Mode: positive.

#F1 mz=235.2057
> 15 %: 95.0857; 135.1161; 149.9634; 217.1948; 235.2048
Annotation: Composition C16H27O+; not identified further. Confidence 0.98.
Ranked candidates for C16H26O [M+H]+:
- 0.09 C=C1C2CC(CC2C2CCCC(O)C2)C1(C)C
- 0.05 CC12CCCC3CC1C1(CCCC1)C(O)C32C
- 0.04 tetracyclo[7.5.2.02,7.010,14]hexadecan-16-ol, OC1CC2C3CCCCC3CC1C1CCCC12
- 0.82 not listed
Peak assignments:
- 235.2048 = C16H27O+ (precursor)
- 217.1948 = C16H25+ (H2O lost)
- 135.1161 = C10H15+ (C6H12O lost)
- 95.0857 = C7H11+ (C9H16O lost)

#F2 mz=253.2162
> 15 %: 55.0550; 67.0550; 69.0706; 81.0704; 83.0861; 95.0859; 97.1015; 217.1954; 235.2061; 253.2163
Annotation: Composition C16H29O2+; not identified further. Likely class: Fatty Acyls. Confidence 1.00.
Peak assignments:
- 253.2163 = C16H29O2+ (precursor)
- 235.2061 = C16H27O+ (H2O lost)
- 217.1954 = C16H25+ (2 H2O lost)
- 97.1015 = C7H13+ (C9H16O2 lost)
- 95.0859 = C7H11+ (C9H18O2 lost)
- 83.0861 = C6H11+ (C10H18O2 lost)
- 81.0704 = C6H9+ (C10H20O2 lost)
- 69.0706 = C5H9+ (C11H20O2 lost)
- 67.0550 = C5H7+ (C11H22O2 lost)
- 55.0550 = C4H7+ (C12H22O2 lost)

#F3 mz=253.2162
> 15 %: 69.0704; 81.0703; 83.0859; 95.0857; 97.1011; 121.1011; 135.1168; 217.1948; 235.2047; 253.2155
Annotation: Composition C16H29O2+; not identified further. Confidence 1.00.
Peak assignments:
- 253.2155 = C16H29O2+ (precursor)
- 235.2047 = C16H27O+ (H2O lost)
- 217.1948 = C16H25+ (2 H2O lost)
- 135.1168 = C10H15+ (C6H14O2 lost)
- 121.1011 = C9H13+ (C7H16O2 lost)
- 97.1011 = C7H13+ (C9H16O2 lost)
- 95.0857 = C7H11+ (C9H18O2 lost)
- 83.0859 = C6H11+ (C10H18O2 lost)
- 81.0703 = C6H9+ (C10H20O2 lost)
- 69.0704 = C5H9+ (C11H20O2 lost)

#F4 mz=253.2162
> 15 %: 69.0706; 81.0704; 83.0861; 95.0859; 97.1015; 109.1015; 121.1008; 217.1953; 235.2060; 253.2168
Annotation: Composition C16H29O2+; not identified further. Confidence 1.00.
Peak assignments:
- 253.2168 = C16H29O2+ (precursor)
- 235.2060 = C16H27O+ (H2O lost)
- 217.1953 = C16H25+ (2 H2O lost)
- 121.1008 = C9H13+ (C7H16O2 lost)
- 109.1015 = C8H13+ (C8H16O2 lost)
- 97.1015 = C7H13+ (C9H16O2 lost)
- 95.0859 = C7H11+ (C9H18O2 lost)
- 83.0861 = C6H11+ (C10H18O2 lost)
- 81.0704 = C6H9+ (C10H20O2 lost)
- 69.0706 = C5H9+ (C11H20O2 lost)

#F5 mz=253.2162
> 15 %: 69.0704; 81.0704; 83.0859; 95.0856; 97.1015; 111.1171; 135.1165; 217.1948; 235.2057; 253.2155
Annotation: Composition C16H29O2+; not identified further. Confidence 1.00.
Peak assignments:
- 253.2155 = C16H29O2+ (precursor)
- 235.2057 = C16H27O+ (H2O lost)
- 217.1948 = C16H25+ (2 H2O lost)
- 135.1165 = C10H15+ (C6H14O2 lost)
- 111.1171 = C8H15+ (C8H14O2 lost)
- 97.1015 = C7H13+ (C9H16O2 lost)
- 95.0856 = C7H11+ (C9H18O2 lost)
- 83.0859 = C6H11+ (C10H18O2 lost)
- 81.0704 = C6H9+ (C10H20O2 lost)
- 69.0704 = C5H9+ (C11H20O2 lost)

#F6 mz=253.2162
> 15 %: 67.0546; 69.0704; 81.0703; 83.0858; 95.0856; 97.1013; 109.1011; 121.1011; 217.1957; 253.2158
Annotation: Composition C16H29O2+; not identified further. Confidence 1.00.
Peak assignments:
- 253.2158 = C16H29O2+ (precursor)
- 217.1957 = C16H25+ (2 H2O lost)
- 121.1011 = C9H13+ (C7H16O2 lost)
- 109.1011 = C8H13+ (C8H16O2 lost)
- 97.1013 = C7H13+ (C9H16O2 lost)
- 95.0856 = C7H11+ (C9H18O2 lost)
- 83.0858 = C6H11+ (C10H18O2 lost)
- 81.0703 = C6H9+ (C10H20O2 lost)
- 69.0704 = C5H9+ (C11H20O2 lost)
- 67.0546 = C5H7+ (C11H22O2 lost)

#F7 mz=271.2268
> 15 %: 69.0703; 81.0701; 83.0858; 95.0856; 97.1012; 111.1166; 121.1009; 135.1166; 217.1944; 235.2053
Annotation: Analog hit: 12-Hydroxy lauric acid | O=C(O)CCCCCCCCCCCO | [M+H]+ | delta +54.0470 | +C4H6. So [M+H]+ of C16H30O3. The formula is firmer than the structure.
Peak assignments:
- 235.2053 = C16H27O+ (2 H2O lost)
- 217.1944 = C16H25+ (3 H2O lost)
- 135.1166 = C10H15+ (C6H16O3 lost)
- 121.1009 = C9H13+ (C7H18O3 lost)
- 111.1166 = C8H15+ (C8H16O3 lost)
- 97.1012 = C7H13+ (C9H18O3 lost)
- 95.0856 = C7H11+ (C9H20O3 lost)
- 83.0858 = C6H11+ (C10H20O3 lost)
- 81.0701 = C6H9+ (C10H22O3 lost)
- 69.0703 = C5H9+

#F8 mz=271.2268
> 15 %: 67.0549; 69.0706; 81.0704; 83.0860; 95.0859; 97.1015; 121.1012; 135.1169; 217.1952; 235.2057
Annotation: Composition C16H31O3+; not identified further. Confidence 1.00.
Peak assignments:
- 235.2057 = C16H27O+ (2 H2O lost)
- 217.1952 = C16H25+ (3 H2O lost)
- 135.1169 = C10H15+ (C6H16O3 lost)
- 121.1012 = C9H13+ (C7H18O3 lost)
- 97.1015 = C7H13+ (C9H18O3 lost)
- 95.0859 = C7H11+ (C9H20O3 lost)
- 83.0860 = C6H11+ (C10H20O3 lost)
- 81.0704 = C6H9+ (C10H22O3 lost)
- 69.0706 = C5H9+
- 67.0549 = C5H7+

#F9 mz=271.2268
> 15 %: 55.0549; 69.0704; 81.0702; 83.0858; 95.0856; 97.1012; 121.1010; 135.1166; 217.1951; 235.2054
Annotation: Composition C16H31O3+; not identified further. Confidence 1.00.
Peak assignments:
- 235.2054 = C16H27O+ (2 H2O lost)
- 217.1951 = C16H25+ (3 H2O lost)
- 135.1166 = C10H15+ (C6H16O3 lost)
- 121.1010 = C9H13+ (C7H18O3 lost)
- 97.1012 = C7H13+ (C9H18O3 lost)
- 95.0856 = C7H11+ (C9H20O3 lost)
- 83.0858 = C6H11+ (C10H20O3 lost)
- 81.0702 = C6H9+ (C10H22O3 lost)
- 69.0704 = C5H9+
- 55.0549 = C4H7+

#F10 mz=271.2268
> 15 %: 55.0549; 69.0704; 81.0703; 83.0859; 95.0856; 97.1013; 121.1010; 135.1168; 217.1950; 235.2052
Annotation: Composition C16H31O3+; not identified further. Confidence 1.00.
Peak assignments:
- 235.2052 = C16H27O+ (2 H2O lost)
- 217.1950 = C16H25+ (3 H2O lost)
- 135.1168 = C10H15+ (C6H16O3 lost)
- 121.1010 = C9H13+ (C7H18O3 lost)
- 97.1013 = C7H13+ (C9H18O3 lost)
- 95.0856 = C7H11+ (C9H20O3 lost)
- 83.0859 = C6H11+ (C10H20O3 lost)
- 81.0703 = C6H9+ (C10H22O3 lost)
- 69.0704 = C5H9+
- 55.0549 = C4H7+

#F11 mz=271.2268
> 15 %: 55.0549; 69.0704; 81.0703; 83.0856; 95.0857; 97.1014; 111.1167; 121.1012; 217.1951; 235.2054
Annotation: Composition C16H31O3+; not identified further. Likely class: Fatty Acyls. Confidence 1.00.
Peak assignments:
- 235.2054 = C16H27O+ (2 H2O lost)
- 217.1951 = C16H25+ (3 H2O lost)
- 121.1012 = C9H13+ (C7H18O3 lost)
- 111.1167 = C8H15+ (C8H16O3 lost)
- 97.1014 = C7H13+ (C9H18O3 lost)
- 95.0857 = C7H11+ (C9H20O3 lost)
- 83.0856 = C6H11+ (C10H20O3 lost)
- 81.0703 = C6H9+ (C10H22O3 lost)
- 69.0704 = C5H9+
- 55.0549 = C4H7+

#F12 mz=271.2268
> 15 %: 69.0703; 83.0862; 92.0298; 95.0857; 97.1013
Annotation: Composition C16H31O3+; not identified further. Confidence 0.96.
Ranked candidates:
- 0.08 10,16-dihydroxyhexadecanoic acid, O=C(O)CCCCCCCCC(O)CCCCCCO as [M+H-H2O]+
- 0.03 15-oxo-hexadecanoic acid, CC(=O)CCCCCCCCCCCCCC(=O)O as [M+H]+
- 0.89 not listed
Peak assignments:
- 97.1013 = C7H13+ (C9H18O3 lost)
- 95.0857 = C7H11+ (C9H20O3 lost)
- 83.0862 = C6H11+ (C10H20O3 lost)
- 69.0703 = C5H9+

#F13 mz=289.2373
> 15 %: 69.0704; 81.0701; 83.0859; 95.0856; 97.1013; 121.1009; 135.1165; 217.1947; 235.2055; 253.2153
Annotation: Composition C16H33O4+; not identified further. Confidence 1.00.
Peak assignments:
- 253.2153 = C16H29O2+ (2 H2O lost)
- 235.2055 = C16H27O+ (3 H2O lost)
- 217.1947 = C16H25+ (H8O4 lost)
- 135.1165 = C10H15+ (C6H18O4 lost)
- 121.1009 = C9H13+ (C7H20O4 lost)
- 97.1013 = C7H13+ (C9H20O4 lost)
- 95.0856 = C7H11+ (C9H22O4 lost)
- 83.0859 = C6H11+
- 81.0701 = C6H9+
- 69.0704 = C5H9+

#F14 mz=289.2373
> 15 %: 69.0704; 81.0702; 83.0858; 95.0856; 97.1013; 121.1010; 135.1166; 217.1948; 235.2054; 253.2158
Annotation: Composition C16H33O4+; not identified further. Confidence 1.00.
Peak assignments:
- 253.2158 = C16H29O2+ (2 H2O lost)
- 235.2054 = C16H27O+ (3 H2O lost)
- 217.1948 = C16H25+ (H8O4 lost)
- 135.1166 = C10H15+ (C6H18O4 lost)
- 121.1010 = C9H13+ (C7H20O4 lost)
- 97.1013 = C7H13+ (C9H20O4 lost)
- 95.0856 = C7H11+ (C9H22O4 lost)
- 83.0858 = C6H11+
- 81.0702 = C6H9+
- 69.0704 = C5H9+

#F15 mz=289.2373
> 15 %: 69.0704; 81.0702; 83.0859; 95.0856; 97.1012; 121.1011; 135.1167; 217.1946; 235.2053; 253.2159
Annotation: Composition C16H33O4+; not identified further. Likely class: Fatty Acyls. Confidence 1.00.
Peak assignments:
- 253.2159 = C16H29O2+ (2 H2O lost)
- 235.2053 = C16H27O+ (3 H2O lost)
- 217.1946 = C16H25+ (H8O4 lost)
- 135.1167 = C10H15+ (C6H18O4 lost)
- 121.1011 = C9H13+ (C7H20O4 lost)
- 97.1012 = C7H13+ (C9H20O4 lost)
- 95.0856 = C7H11+ (C9H22O4 lost)
- 83.0859 = C6H11+
- 81.0702 = C6H9+
- 69.0704 = C5H9+

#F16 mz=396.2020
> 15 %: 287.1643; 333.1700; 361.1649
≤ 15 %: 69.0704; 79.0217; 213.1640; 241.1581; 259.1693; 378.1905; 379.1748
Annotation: Composition C20H30NO7+; not identified further. Confidence 0.96.
Peak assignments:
- 379.1748 = C20H27O7+ (NH3 lost)
- 378.1905 = C20H28NO6+ (H2O lost)
- 361.1649 = C20H25O6+ (H2O + NH3 lost)
- 333.1700 = C19H25O5+ (CH5NO2 lost)
- 287.1643 = C18H23O3+ (C2H7NO4 lost)
- 259.1693 = C17H23O2+ (C3H7NO5 lost)
- 241.1581 = C17H21O+ (C3H9NO6 lost)
- 213.1640 = C16H21+ (C4H9NO7 lost)
- 69.0704 = C5H9+

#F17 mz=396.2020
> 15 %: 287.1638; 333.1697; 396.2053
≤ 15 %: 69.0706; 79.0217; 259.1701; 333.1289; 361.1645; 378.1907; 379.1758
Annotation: Composition C20H30NO7+; not identified further. Confidence 0.96.
Peak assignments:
- 396.2053 = C20H30NO7+ (precursor)
- 379.1758 = C20H27O7+ (NH3 lost)
- 378.1907 = C20H28NO6+ (H2O lost)
- 361.1645 = C20H25O6+ (H2O + NH3 lost)
- 333.1697 = C19H25O5+ (CH5NO2 lost)
- 287.1638 = C18H23O3+ (C2H7NO4 lost)
- 259.1701 = C17H23O2+ (C3H7NO5 lost)
- 69.0706 = C5H9+

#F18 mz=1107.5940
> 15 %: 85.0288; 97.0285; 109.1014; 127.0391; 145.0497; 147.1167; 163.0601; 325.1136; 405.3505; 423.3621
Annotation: Level 3: related to the [M+H]+ ion of Mogroside IV, CC(CCC(OC1OC(CO)C(O)C(O)C1OC1OC(CO)C(O)C(O)C1O)C(C)(C)O)C1CCC2(C)C3CC=C4C(CCC(OC5OC(COC6OC(CO)C(O)C(O)C6O)C(O)C(O)C5O)C4(C)C)C3(C)C(O)CC12C, with -H2O (-18.0106 Da). That gives C54H91O23+. The formula is firmer than the structure.
Peak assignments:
- 423.3621 = C30H47O+
- 405.3505 = C30H45+
- 325.1136 = C12H21O10+
- 163.0601 = C6H11O5+
- 147.1167 = C11H15+
- 145.0497 = C6H9O4+
- 127.0391 = C6H7O3+
- 109.1014 = C8H13+
- 97.0285 = C5H5O2+
- 85.0288 = C4H5O2+

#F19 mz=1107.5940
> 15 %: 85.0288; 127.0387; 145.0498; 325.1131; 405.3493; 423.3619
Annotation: Composition C54H91O23+; not identified further. Confidence 1.00.
Peak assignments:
- 423.3619 = C30H47O+
- 325.1131 = C12H21O10+
- 145.0498 = C6H9O4+
- 127.0387 = C6H7O3+
- 85.0288 = C4H5O2+

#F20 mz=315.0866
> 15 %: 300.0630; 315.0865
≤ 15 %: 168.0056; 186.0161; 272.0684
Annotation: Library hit: Pectolinarigenin; C17H14O6; [M+H]+; COc1ccc(-c2cc(=O)c3c(O)c(OC)c(O)cc3o2)cc1.
Peak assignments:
- 315.0865 = C17H15O6+ (precursor)
- 300.0630 = C16H12O6+•

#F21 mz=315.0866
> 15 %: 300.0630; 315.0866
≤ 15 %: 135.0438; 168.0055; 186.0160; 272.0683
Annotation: [M+H]+ of Pectolinarigenin (C17H14O6); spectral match. COc1ccc(-c2cc(=O)c3c(O)c(OC)c(O)cc3o2)cc1.
Peak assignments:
- 315.0866 = C17H15O6+ (precursor)
- 300.0630 = C16H12O6+•
- 135.0438 = C8H7O2+ (C9H8O4 lost)

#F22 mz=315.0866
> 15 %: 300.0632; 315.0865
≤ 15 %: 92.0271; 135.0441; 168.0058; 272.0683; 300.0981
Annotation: Pectolinarigenin, COc1ccc(-c2cc(=O)c3c(O)c(OC)c(O)cc3o2)cc1 or a close isomer (C17H14O6, [M+H]+). Confidence 0.93.
Ranked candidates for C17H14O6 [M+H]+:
- 0.24 Pectolinarigenin, COc1ccc(-c2cc(=O)c3c(O)c(OC)c(O)cc3o2)cc1
- 0.07 ladanein, COc1ccc(-c2cc(=O)c3c(O)c(O)c(OC)cc3o2)cc1
- 0.69 not listed
Peak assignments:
- 315.0865 = C17H15O6+ (precursor)
- 300.0632 = C16H12O6+•
- 272.0683 = C15H12O5+•
- 135.0441 = C8H7O2+ (C9H8O4 lost)

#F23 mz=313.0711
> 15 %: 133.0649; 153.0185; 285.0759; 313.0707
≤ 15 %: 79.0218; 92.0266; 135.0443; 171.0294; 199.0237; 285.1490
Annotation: C17H13O6+; most likely C17H12O6 as [M+H]+. No structure assigned. Confidence 0.96.
Peak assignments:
- 313.0707 = C17H13O6+ (precursor)
- 285.0759 = C16H13O5+ (CO lost)
- 199.0237 = C8H7O6+ (C9H6 lost)
- 171.0294 = C7H7O5+ (C10H6O lost)
- 153.0185 = C7H5O4+ (C10H8O2 lost)
- 135.0443 = C8H7O2+ (C9H6O4 lost)
- 133.0649 = C9H9O+ (C8H4O5 lost)

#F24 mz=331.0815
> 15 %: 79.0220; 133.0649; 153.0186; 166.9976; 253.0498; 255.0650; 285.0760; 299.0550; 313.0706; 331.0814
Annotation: Composition C17H15O7+; not identified further. Confidence 0.99.
Peak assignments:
- 331.0814 = C17H15O7+ (precursor)
- 313.0706 = C17H13O6+ (H2O lost)
- 299.0550 = C16H11O6+ (CH4O lost)
- 285.0760 = C16H13O5+ (CH2O2 lost)
- 255.0650 = C15H11O4+ (C2H4O3 lost)
- 253.0498 = C15H9O4+ (C2H6O3 lost)
- 153.0186 = C7H5O4+ (C10H10O3 lost)
- 133.0649 = C9H9O+ (C8H6O6 lost)

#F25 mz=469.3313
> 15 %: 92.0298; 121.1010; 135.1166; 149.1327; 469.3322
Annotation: Composition C30H45O4+; not identified further. Confidence 0.99.
Ranked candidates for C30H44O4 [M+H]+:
- 0.06 COC1(C)C2=CC=C3C(C)(CCC4(C)C5CC(C)(CO)CCC5(C)CCC34C)C2=CC(=O)C1O
- 0.03 CC1(CO)CCC2(C)CCC3(C)C4=CC=C5C(=CC(=O)C(O)C5(C)CO)C4(C)CCC3(C)C2C1
- 0.03 CCC(C)(C)C(=O)OC1CC2CC1C1C3CC(CC3C(=O)OC3(C)C4CC5CC(C4)CC3C5)C21
- 0.88 not listed
Peak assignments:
- 469.3322 = C30H45O4+ (precursor)
- 149.1327 = C11H17+
- 135.1166 = C10H15+
- 121.1010 = C9H13+

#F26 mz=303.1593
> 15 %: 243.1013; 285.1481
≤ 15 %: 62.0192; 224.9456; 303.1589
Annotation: Composition C18H23O4+; not identified further. Confidence 0.97.
Peak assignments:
- 303.1589 = C18H23O4+ (precursor)
- 285.1481 = C18H21O3+ (H2O lost)
- 243.1013 = C15H15O3+ (C3H8O lost)

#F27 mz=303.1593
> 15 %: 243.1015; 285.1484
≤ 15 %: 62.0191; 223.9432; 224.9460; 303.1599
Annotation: Composition C18H23O4+; not identified further. Confidence 0.98.
Peak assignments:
- 303.1599 = C18H23O4+ (precursor)
- 285.1484 = C18H21O3+ (H2O lost)
- 243.1015 = C15H15O3+ (C3H8O lost)

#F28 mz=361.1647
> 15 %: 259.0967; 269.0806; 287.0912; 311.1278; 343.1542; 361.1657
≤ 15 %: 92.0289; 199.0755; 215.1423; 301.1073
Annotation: Composition C20H25O6+; not identified further. Confidence 1.00.
Peak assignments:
- 361.1657 = C20H25O6+ (precursor)
- 343.1542 = C20H23O5+ (H2O lost)
- 311.1278 = C19H19O4+ (CH6O2 lost)
- 301.1073 = C17H17O5+ (C3H8O lost)
- 287.0912 = C16H15O5+ (C4H10O lost)
- 259.0967 = C15H15O4+ (C5H10O2 lost)
- 215.1423 = C15H19O+ (C5H6O5 lost)
- 199.0755 = C13H11O2+ (C7H14O4 lost)

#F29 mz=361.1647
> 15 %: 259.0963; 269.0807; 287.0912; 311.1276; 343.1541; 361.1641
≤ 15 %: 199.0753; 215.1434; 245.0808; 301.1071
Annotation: Composition C20H25O6+; not identified further. Confidence 1.00.
Peak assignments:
- 361.1641 = C20H25O6+ (precursor)
- 343.1541 = C20H23O5+ (H2O lost)
- 311.1276 = C19H19O4+ (CH6O2 lost)
- 301.1071 = C17H17O5+ (C3H8O lost)
- 287.0912 = C16H15O5+ (C4H10O lost)
- 259.0963 = C15H15O4+ (C5H10O2 lost)
- 245.0808 = C14H13O4+ (C6H12O2 lost)
- 215.1434 = C15H19O+ (C5H6O5 lost)

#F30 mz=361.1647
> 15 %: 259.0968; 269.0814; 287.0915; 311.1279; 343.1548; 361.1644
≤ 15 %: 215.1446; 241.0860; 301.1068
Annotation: Composition C20H25O6+; not identified further. Confidence 1.00.
Peak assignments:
- 361.1644 = C20H25O6+ (precursor)
- 343.1548 = C20H23O5+ (H2O lost)
- 311.1279 = C19H19O4+ (CH6O2 lost)
- 301.1068 = C17H17O5+ (C3H8O lost)
- 287.0915 = C16H15O5+ (C4H10O lost)
- 259.0968 = C15H15O4+ (C5H10O2 lost)
- 241.0860 = C15H13O3+ (C5H12O3 lost)

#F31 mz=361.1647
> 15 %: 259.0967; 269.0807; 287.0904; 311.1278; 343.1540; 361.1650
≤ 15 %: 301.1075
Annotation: Composition C20H25O6+; not identified further. Confidence 1.00.
Peak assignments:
- 361.1650 = C20H25O6+ (precursor)
- 343.1540 = C20H23O5+ (H2O lost)
- 311.1278 = C19H19O4+ (CH6O2 lost)
- 301.1075 = C17H17O5+ (C3H8O lost)
- 259.0967 = C15H15O4+ (C5H10O2 lost)

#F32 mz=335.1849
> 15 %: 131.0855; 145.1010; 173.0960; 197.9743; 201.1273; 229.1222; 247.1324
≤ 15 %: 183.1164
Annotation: Composition C19H27O5+; not identified further. Confidence 1.00.
Peak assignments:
- 247.1324 = C15H19O3+ (C4H8O2 lost)
- 229.1222 = C15H17O2+ (C4H10O3 lost)
- 201.1273 = C14H17O+ (C5H10O4 lost)
- 183.1164 = C14H15+ (C5H12O5 lost)
- 173.0960 = C12H13O+ (C7H14O4 lost)
- 145.1010 = C11H13+ (C8H14O5 lost)
- 131.0855 = C10H11+

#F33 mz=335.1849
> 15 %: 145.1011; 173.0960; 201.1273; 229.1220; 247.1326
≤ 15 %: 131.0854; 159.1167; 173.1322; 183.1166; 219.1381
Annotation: Composition C19H27O5+; not identified further. Confidence 1.00.
Peak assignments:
- 247.1326 = C15H19O3+ (C4H8O2 lost)
- 229.1220 = C15H17O2+ (C4H10O3 lost)
- 219.1381 = C14H19O2+ (C5H8O3 lost)
- 201.1273 = C14H17O+ (C5H10O4 lost)
- 183.1166 = C14H15+ (C5H12O5 lost)
- 173.1322 = C13H17+ (C6H10O5 lost)
- 173.0960 = C12H13O+ (C7H14O4 lost)
- 159.1167 = C12H15+ (C7H12O5 lost)
- 145.1011 = C11H13+ (C8H14O5 lost)
- 131.0854 = C10H11+

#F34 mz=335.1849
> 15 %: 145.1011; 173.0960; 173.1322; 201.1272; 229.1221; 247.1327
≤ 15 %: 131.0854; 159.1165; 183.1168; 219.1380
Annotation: Composition C19H27O5+; not identified further. Confidence 1.00.
Peak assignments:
- 247.1327 = C15H19O3+ (C4H8O2 lost)
- 229.1221 = C15H17O2+ (C4H10O3 lost)
- 219.1380 = C14H19O2+ (C5H8O3 lost)
- 201.1272 = C14H17O+ (C5H10O4 lost)
- 183.1168 = C14H15+ (C5H12O5 lost)
- 173.1322 = C13H17+ (C6H10O5 lost)
- 173.0960 = C12H13O+ (C7H14O4 lost)
- 159.1165 = C12H15+ (C7H12O5 lost)
- 145.1011 = C11H13+ (C8H14O5 lost)
- 131.0854 = C10H11+

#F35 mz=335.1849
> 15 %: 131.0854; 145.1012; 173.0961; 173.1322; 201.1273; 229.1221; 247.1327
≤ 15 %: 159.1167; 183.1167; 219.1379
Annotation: Composition C19H27O5+; not identified further. Likely class: Prenol lipids. Confidence 1.00.
Peak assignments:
- 247.1327 = C15H19O3+ (C4H8O2 lost)
- 229.1221 = C15H17O2+ (C4H10O3 lost)
- 219.1379 = C14H19O2+ (C5H8O3 lost)
- 201.1273 = C14H17O+ (C5H10O4 lost)
- 183.1167 = C14H15+ (C5H12O5 lost)
- 173.1322 = C13H17+ (C6H10O5 lost)
- 173.0961 = C12H13O+ (C7H14O4 lost)
- 159.1167 = C12H15+ (C7H12O5 lost)
- 145.1012 = C11H13+ (C8H14O5 lost)
- 131.0854 = C10H11+

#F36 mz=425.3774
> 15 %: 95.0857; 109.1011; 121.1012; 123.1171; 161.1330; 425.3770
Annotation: Composition C30H49O+; not identified further. Confidence 1.00.
Peak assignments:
- 425.3770 = C30H49O+ (precursor)
- 161.1330 = C12H17+
- 123.1171 = C9H15+
- 121.1012 = C9H13+
- 109.1011 = C8H13+
- 95.0857 = C7H11+

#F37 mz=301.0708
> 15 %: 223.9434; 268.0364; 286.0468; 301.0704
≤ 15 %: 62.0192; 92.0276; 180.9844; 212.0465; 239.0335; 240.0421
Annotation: Composition C16H13O6+; not identified further. Likely class: Anthracenes. Confidence 1.00.
Peak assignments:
- 301.0704 = C16H13O6+ (precursor)
- 286.0468 = C15H10O6+•
- 268.0364 = C15H8O5+•
- 240.0421 = C14H8O4+•

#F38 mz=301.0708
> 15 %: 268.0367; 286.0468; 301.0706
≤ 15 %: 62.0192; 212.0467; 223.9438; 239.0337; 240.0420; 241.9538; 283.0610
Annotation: Composition C16H13O6+; not identified further. Confidence 1.00.
Peak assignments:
- 301.0706 = C16H13O6+ (precursor)
- 286.0468 = C15H10O6+•
- 283.0610 = C16H11O5+ (H2O lost)
- 268.0367 = C15H8O5+•
- 240.0420 = C14H8O4+•
